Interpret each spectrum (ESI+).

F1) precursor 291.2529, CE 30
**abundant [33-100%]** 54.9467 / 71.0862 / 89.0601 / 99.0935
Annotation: Ion formula C16H35O4+; adduct and structure open. RT = 136 s.
Annotated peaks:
- m/z 71.0862 C5H11+

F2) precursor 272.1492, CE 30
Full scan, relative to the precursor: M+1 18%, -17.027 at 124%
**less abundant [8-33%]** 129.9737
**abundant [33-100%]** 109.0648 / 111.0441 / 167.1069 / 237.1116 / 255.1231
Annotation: C13H22NO5+; most likely C13H18O5 as [M+NH4]+. No structure assigned. RT = 136 s.
Annotated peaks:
- m/z 255.1231 C13H19O5+ (NH3 lost)
- m/z 237.1116 C13H17O4+ (H2O + NH3 lost)
- m/z 167.1069 C10H15O2+
- m/z 111.0441 C6H7O2+
- m/z 109.0648 C7H9O+

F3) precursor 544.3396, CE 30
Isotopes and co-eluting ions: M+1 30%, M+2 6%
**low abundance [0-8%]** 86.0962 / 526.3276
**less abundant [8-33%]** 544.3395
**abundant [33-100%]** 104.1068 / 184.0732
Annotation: Lipid: LPC 20:4 (C28H50NO7P, [M+H]+). RT = 136 s.
Annotated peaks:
- m/z 544.3395 precursor
- m/z 526.3276 C28H49NO6P+ (H2O lost)
- m/z 184.0732 C5H15NO4P+
- m/z 104.1068 C5H14NO+
- m/z 86.0962 C5H12N+

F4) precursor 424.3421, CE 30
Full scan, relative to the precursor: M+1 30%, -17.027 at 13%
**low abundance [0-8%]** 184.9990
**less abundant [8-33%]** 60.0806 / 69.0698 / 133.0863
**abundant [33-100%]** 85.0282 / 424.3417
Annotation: Ion formula C25H46NO4+; adduct and structure open. Class: Fatty Acyls. RT = 137 s.
Annotated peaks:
- m/z 424.3417 precursor
- m/z 85.0282 C4H5O2+
- m/z 69.0698 C5H9+
- m/z 60.0806 C3H10N+

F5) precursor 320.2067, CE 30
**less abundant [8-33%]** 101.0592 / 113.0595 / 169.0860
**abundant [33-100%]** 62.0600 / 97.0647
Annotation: Ion formula C15H30NO6+; adduct and structure open. RT = 137 s.
Structure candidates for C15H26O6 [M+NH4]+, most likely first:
- CCCOC1C(C2COC(C)(C)O2)OC2OC(C)(C)OC21, p=0.18
- something else, p=0.82
Annotated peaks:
- m/z 169.0860 C9H13O3+
- m/z 113.0595 C6H9O2+
- m/z 101.0592 C5H9O2+
- m/z 97.0647 C6H9O+
- m/z 62.0600 C2H8NO+

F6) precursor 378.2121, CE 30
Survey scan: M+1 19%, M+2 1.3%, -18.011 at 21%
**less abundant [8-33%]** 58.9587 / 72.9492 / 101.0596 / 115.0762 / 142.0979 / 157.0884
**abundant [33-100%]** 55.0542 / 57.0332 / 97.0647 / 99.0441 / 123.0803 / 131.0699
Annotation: Ion formula C17H32NO8+; adduct and structure open. RT = 140 s.
Annotated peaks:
- m/z 157.0884 C11H11N+•
- m/z 131.0699 C6H11O3+
- m/z 123.0803 C8H11O+
- m/z 101.0596 C5H9O2+
- m/z 99.0441 C5H7O2+
- m/z 97.0647 C6H9O+
- m/z 57.0332 C3H5O+
- m/z 55.0542 C4H7+

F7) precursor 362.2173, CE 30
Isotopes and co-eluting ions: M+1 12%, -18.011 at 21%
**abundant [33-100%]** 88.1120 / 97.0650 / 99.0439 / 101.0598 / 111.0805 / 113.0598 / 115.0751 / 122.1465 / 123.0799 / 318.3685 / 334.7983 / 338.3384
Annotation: Ion formula C17H32NO7+; adduct and structure open. RT = 140 s.
Annotated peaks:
- m/z 123.0799 C8H11O+
- m/z 115.0751 C6H11O2+
- m/z 113.0598 C6H9O2+
- m/z 111.0805 C7H11O+
- m/z 101.0598 C5H9O2+
- m/z 99.0439 C5H7O2+
- m/z 97.0650 C6H9O+

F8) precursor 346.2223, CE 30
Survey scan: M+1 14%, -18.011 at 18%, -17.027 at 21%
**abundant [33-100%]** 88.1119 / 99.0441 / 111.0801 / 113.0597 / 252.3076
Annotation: Ion formula C17H32NO6+; adduct and structure open. RT = 140 s.
Annotated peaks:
- m/z 113.0597 C6H9O2+
- m/z 111.0801 C7H11O+
- m/z 99.0441 C5H7O2+
- m/z 88.1119 C5H14N+

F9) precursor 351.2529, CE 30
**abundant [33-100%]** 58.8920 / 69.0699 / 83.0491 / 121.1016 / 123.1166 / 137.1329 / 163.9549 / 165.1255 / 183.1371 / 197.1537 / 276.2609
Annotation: Ion formula C21H35O4+; adduct and structure open. RT = 140 s.
Annotated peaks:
- m/z 197.1537 C12H21O2+
- m/z 183.1371 C11H19O2+
- m/z 137.1329 C10H17+
- m/z 123.1166 C9H15+
- m/z 121.1016 C9H13+
- m/z 83.0491 C5H7O+
- m/z 69.0699 C5H9+

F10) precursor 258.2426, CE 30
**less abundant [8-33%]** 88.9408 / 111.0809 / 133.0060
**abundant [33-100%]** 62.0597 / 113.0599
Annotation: Ion formula C15H32NO2+; adduct and structure open. RT = 140 s.
Structure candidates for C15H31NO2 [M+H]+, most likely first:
- NAE 13:0, CCCCCCCCCCCCC(=O)NCCO, p=0.26
- something else, p=0.74
Annotated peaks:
- m/z 113.0599 C6H9O2+
- m/z 111.0809 C7H11O+
- m/z 62.0597 C2H8NO+

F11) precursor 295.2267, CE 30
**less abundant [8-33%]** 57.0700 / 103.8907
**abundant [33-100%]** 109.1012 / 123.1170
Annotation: Ion formula C18H31O3+; adduct and structure open. RT = 140 s.
Structure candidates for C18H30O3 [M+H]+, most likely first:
- colneleic acid, CCCCCC=CC=COC=CCCCCCCC(=O)O, p=0.26
- Sterebin D, CC(=O)C=CC1C(C)(O)C(O)CC2C(C)(C)CCCC21C, p=0.06
- something else, p=0.68
Annotated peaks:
- m/z 123.1170 C9H15+
- m/z 109.1012 C8H13+
- m/z 57.0700 C4H9+

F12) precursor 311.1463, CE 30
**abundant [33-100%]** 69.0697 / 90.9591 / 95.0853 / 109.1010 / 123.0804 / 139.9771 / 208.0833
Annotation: Ion formula C14H24NaO6+; adduct and structure open. This ion alone may not settle the call. RT = 140 s.
Annotated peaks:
- m/z 123.0804 C8H11O+
- m/z 109.1010 C8H13+
- m/z 95.0853 C7H11+
- m/z 69.0697 C5H9+

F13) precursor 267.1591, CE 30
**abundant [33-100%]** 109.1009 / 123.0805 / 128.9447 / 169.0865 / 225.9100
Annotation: Ion formula C15H23O4+; adduct and structure open. RT = 141 s.
Annotated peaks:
- m/z 169.0865 C9H13O3+ (C6H10O lost)
- m/z 123.0805 C8H11O+
- m/z 109.1009 C8H13+

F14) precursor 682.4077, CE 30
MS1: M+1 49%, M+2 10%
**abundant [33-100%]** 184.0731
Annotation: No annotation. RT = 141 s

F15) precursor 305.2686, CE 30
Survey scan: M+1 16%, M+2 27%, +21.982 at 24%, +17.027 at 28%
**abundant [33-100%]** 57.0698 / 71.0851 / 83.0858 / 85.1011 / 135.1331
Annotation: Ion formula C17H37O4+; adduct and structure open. RT = 141 s.
Structure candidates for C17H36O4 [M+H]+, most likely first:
- 2-[2-(2-undecoxyethoxy)ethoxy]ethanol, CCCCCCCCCCCOCCOCCOCCO, p=0.09
- 1-O-(2R-hydroxy-tetradecyl)-glycerol, CCCCCCCCCCCCC(O)COCC(O)CO, p=0.03
- something else, p=0.88
Annotated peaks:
- m/z 85.1011 C6H13+
- m/z 83.0858 C6H11+
- m/z 71.0851 C5H11+
- m/z 57.0698 C4H9+

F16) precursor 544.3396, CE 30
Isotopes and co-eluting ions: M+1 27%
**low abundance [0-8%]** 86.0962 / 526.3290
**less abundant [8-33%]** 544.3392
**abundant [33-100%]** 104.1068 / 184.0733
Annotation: Fragments are those of a lysophosphatidylcholine. Mass fits LPC 20:4, C28H50NO7P, as [M+H]+. RT = 143 s.
Annotated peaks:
- m/z 544.3392 precursor
- m/z 526.3290 C28H49NO6P+ (H2O lost)
- m/z 184.0733 C5H15NO4P+
- m/z 104.1068 C5H14NO+
- m/z 86.0962 C5H12N+

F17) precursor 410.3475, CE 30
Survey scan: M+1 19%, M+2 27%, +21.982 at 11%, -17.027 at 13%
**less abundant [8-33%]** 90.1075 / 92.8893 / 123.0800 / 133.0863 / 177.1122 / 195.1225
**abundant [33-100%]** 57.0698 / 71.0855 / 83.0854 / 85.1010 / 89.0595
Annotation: C21H48NO6+; most likely C21H44O6 as [M+NH4]+. No structure assigned. Class: Organooxygen compounds. RT = 143 s.
Structure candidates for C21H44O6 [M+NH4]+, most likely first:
- CCCCCCCCCCOCC(C)OCCOCCOCCOCCO (in silico), p=0.09
- CCCCCCCCCCOCCCOCCOCCOCCOCCO (in silico), p=0.05
- something else, p=0.86
Annotated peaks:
- m/z 195.1225 C8H19O5+
- m/z 123.0800 C8H11O+
- m/z 85.1010 C6H13+
- m/z 83.0854 C6H11+
- m/z 71.0855 C5H11+
- m/z 57.0698 C4H9+

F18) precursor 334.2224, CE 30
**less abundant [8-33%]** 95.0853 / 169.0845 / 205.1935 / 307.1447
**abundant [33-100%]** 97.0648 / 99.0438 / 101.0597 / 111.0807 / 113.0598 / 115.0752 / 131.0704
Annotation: Ion formula C16H32NO6+; adduct and structure open. RT = 143 s.
Annotated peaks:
- m/z 131.0704 C6H11O3+
- m/z 115.0752 C6H11O2+
- m/z 113.0598 C6H9O2+
- m/z 111.0807 C7H11O+
- m/z 101.0597 C5H9O2+
- m/z 99.0438 C5H7O2+
- m/z 97.0648 C6H9O+
- m/z 95.0853 C7H11+

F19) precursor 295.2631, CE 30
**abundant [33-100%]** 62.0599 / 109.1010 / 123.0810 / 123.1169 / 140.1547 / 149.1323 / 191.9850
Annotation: Ion formula C19H35O2+; adduct and structure open. RT = 143 s.
Annotated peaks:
- m/z 149.1323 C11H17+
- m/z 123.1169 C9H15+
- m/z 123.0810 C8H11O+
- m/z 109.1010 C8H13+

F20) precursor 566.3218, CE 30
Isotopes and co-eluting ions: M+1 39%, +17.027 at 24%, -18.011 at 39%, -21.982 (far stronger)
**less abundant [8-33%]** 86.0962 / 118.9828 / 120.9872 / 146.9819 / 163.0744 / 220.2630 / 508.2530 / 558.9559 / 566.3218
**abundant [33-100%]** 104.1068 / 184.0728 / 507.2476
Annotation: Ion formula C28H50NNaO7P+; adduct and structure open. Class: Glycerophospholipids. RT = 144 s.
Annotated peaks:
- m/z 566.3218 precursor
- m/z 507.2476 C25H41NaO7P+ (C3H9N lost)
- m/z 163.0744 C10H11O2+
- m/z 146.9819 C2H5NaO4P+
- m/z 104.1068 C5H14NO+
- m/z 86.0962 C5H12N+

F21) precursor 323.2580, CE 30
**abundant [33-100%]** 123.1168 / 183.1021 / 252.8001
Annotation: Ion formula C20H35O3+; adduct and structure open. RT = 144 s.
Annotated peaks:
- m/z 183.1021 C10H15O3+
- m/z 123.1168 C9H15+

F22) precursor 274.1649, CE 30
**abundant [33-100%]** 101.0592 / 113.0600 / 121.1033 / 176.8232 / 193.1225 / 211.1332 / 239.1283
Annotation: C13H24NO5+; most likely C13H20O5 as [M+NH4]+. No structure assigned. RT = 144 s.
Annotated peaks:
- m/z 239.1283 C13H19O4+ (H2O + NH3 lost)
- m/z 211.1332 C12H19O3+ (CH5NO2 lost)
- m/z 193.1225 C12H17O2+ (CH7NO3 lost)
- m/z 113.0600 C6H9O2+
- m/z 101.0592 C5H9O2+

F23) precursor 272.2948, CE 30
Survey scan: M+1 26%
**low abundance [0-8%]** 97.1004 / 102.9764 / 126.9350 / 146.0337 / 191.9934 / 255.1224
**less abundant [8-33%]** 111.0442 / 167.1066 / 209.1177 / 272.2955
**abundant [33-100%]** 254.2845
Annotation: C17H38NO+; most likely C17H37NO as [M+H]+. No structure assigned. RT = 145 s.
Annotated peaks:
- m/z 272.2955 precursor
- m/z 254.2845 C17H36N+ (H2O lost)
- m/z 97.1004 C7H13+

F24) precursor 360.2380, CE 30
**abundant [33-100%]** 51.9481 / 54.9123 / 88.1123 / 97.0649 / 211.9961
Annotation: Ion formula C18H34NO6+; adduct and structure open. RT = 145 s.
Annotated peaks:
- m/z 97.0649 C6H9O+
- m/z 88.1123 C5H14N+

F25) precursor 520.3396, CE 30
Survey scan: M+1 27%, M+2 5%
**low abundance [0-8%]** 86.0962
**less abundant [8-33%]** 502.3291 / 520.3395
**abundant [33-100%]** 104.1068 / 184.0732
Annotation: Lipid: LPC 18:2 (C26H50NO7P, [M+H]+). RT = 146 s.
Annotated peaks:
- m/z 520.3395 precursor
- m/z 502.3291 C26H49NO6P+ (H2O lost)
- m/z 184.0732 C5H15NO4P+
- m/z 104.1068 C5H14NO+
- m/z 86.0962 C5H12N+

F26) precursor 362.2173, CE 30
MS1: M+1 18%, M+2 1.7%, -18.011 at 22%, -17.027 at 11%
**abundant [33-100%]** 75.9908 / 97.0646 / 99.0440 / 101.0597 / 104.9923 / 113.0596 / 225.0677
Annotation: Ion formula C17H32NO7+; adduct and structure open. RT = 146 s.
Structure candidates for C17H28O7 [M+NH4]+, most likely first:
- [6-oxo-6-(2-prop-2-enoyloxyethoxy)hexyl] 6-hydroxyhexanoate, C=CC(=O)OCCOC(=O)CCCCCOC(=O)CCCCCO, p=0.11
- C=CC(=O)OCCCOC(C1COC(C)(C)O1)C1COC(C)(C)O1, p=0.04
- something else, p=0.85
Annotated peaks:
- m/z 113.0596 C6H9O2+
- m/z 101.0597 C5H9O2+
- m/z 99.0440 C5H7O2+
- m/z 97.0646 C6H9O+

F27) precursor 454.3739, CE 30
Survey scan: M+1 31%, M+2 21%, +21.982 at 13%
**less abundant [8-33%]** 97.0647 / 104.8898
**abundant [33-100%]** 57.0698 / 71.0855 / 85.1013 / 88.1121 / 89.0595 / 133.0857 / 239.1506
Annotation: Ion formula C23H52NO7+; adduct and structure open. Class: Organooxygen compounds. RT = 146 s.
Annotated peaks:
- m/z 133.0857 C6H13O3+
- m/z 97.0647 C6H9O+
- m/z 89.0595 C4H9O2+
- m/z 85.1013 C6H13+
- m/z 71.0855 C5H11+
- m/z 57.0698 C4H9+

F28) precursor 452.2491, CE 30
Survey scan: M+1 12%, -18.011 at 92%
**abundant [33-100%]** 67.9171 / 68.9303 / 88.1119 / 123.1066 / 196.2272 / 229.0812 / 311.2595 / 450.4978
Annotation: No confident match or formula. RT = 146 s

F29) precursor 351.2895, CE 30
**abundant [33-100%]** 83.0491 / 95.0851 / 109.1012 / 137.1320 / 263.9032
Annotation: Ion formula C22H39O3+; adduct and structure open. RT = 146 s.
Structure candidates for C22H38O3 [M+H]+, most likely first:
- Tornabeatin A, CCCCCCC=CCCCCCCCC=C1CC(C)(CO)OC1=O, p=0.26
- C=CC(C)(CCC=C(C)C)OC(=O)CC1(C)CCC(C(C)C)C(O)C1, p=0.13
- CCC1CCCCC1(CC1CO1)OC1(CC2CO2)CCCCC1CC, p=0.11
- something else, p=0.50
Annotated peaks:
- m/z 137.1320 C10H17+
- m/z 109.1012 C8H13+
- m/z 95.0851 C7H11+
- m/z 83.0491 C5H7O+

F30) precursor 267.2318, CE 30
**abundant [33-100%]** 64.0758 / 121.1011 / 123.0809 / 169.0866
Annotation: Ion formula C17H31O2+; adduct and structure open. May be an in-source fragment. RT = 147 s.
Annotated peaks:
- m/z 123.0809 C8H11O+
- m/z 121.1011 C9H13+

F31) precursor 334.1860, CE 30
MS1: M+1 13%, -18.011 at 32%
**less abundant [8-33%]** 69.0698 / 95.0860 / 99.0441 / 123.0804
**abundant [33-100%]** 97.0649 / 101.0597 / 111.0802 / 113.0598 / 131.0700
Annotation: Ion formula C15H28NO7+; adduct and structure open. RT = 147 s.
Annotated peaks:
- m/z 131.0700 C6H11O3+
- m/z 123.0804 C8H11O+
- m/z 113.0598 C6H9O2+
- m/z 111.0802 C7H11O+
- m/z 101.0597 C5H9O2+
- m/z 99.0441 C5H7O2+
- m/z 97.0649 C6H9O+
- m/z 95.0860 C7H11+
- m/z 69.0698 C5H9+

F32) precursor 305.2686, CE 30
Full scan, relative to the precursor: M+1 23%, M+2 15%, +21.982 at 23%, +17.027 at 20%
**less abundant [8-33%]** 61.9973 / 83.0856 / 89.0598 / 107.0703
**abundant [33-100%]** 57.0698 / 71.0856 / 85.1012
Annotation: C17H37O4+; most likely C17H36O4 as [M+H]+. No structure assigned. Class: Organooxygen compounds. RT = 147 s.
Structure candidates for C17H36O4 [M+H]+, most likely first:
- 2-[2-(2-undecoxyethoxy)ethoxy]ethanol, CCCCCCCCCCCOCCOCCOCCO, p=0.17
- 2-[2-[2-(8-methyldecoxy)ethoxy]ethoxy]ethanol, CCC(C)CCCCCCCOCCOCCOCCO, p=0.13
- something else, p=0.70
Annotated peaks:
- m/z 107.0703 C4H11O3+
- m/z 85.1012 C6H13+
- m/z 83.0856 C6H11+
- m/z 71.0856 C5H11+
- m/z 57.0698 C4H9+

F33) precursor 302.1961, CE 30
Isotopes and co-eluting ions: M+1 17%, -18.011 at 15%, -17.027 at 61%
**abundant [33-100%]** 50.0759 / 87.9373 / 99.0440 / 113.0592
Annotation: Ion formula C15H28NO5+; adduct and structure open. RT = 147 s.
Annotated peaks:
- m/z 113.0592 C6H9O2+
- m/z 99.0440 C5H7O2+

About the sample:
Mass spectrometer: Thermo Orbitrap ID-X Tribrid
Method: positive mode lipidomics, C18
Run type: pooled QC
This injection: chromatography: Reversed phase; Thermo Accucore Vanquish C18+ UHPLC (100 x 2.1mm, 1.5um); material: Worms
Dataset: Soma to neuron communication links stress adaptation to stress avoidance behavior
